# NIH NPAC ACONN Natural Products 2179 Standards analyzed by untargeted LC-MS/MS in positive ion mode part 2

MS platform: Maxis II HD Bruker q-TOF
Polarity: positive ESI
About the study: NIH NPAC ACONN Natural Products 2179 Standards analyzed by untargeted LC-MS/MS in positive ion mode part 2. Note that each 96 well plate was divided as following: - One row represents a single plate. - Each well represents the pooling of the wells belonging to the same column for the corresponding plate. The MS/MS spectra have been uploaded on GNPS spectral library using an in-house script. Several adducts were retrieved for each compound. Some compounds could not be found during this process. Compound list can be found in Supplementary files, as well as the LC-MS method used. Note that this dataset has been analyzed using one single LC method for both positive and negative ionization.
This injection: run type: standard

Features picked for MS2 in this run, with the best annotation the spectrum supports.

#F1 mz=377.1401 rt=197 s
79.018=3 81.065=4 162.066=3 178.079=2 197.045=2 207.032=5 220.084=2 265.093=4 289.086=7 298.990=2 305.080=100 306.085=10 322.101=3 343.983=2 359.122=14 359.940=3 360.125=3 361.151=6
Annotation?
The ion is C21H22NaO5+. This ion alone may not settle the call. Estimated probability 0.97.

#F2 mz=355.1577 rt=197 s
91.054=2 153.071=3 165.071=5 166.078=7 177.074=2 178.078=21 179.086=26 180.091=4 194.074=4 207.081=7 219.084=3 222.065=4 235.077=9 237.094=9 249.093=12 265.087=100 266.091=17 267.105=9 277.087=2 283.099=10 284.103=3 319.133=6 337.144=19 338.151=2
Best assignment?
The ion is C21H23O5+. Estimated probability 1.00.

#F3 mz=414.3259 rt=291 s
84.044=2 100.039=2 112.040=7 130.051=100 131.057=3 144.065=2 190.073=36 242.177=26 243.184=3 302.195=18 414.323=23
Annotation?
Likely formula C23H43NO5 ([M+H]+, ion C23H44NO5+). Estimated probability 0.94.

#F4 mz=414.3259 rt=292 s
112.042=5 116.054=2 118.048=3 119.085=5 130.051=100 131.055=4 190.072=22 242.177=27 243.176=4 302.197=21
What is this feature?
Likely formula C23H43NO5 ([M+H]+, ion C23H44NO5+). Estimated probability 0.93.

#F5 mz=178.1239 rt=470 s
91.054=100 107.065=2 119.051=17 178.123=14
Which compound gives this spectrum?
The ion is C11H16NO+. Estimated probability 0.99.
Ranked candidates for C11H16NO [M]+: (2-formylphenyl)methyl-trimethylazanium, C[N+](C)(C)Cc1ccccc1C=O, p=21% | (4-formylphenyl)methyl-trimethylazanium, C[N+](C)(C)Cc1ccc(C=O)cc1, p=21% | trimethyl-(2-oxo-1-phenylethyl)azanium, C[N+](C)(C)C(C=O)c1ccccc1, p=5% | trimethyl(phenacyl)azanium, C[N+](C)(C)CC(=O)c1ccccc1, p=5% | none of these, p=48%
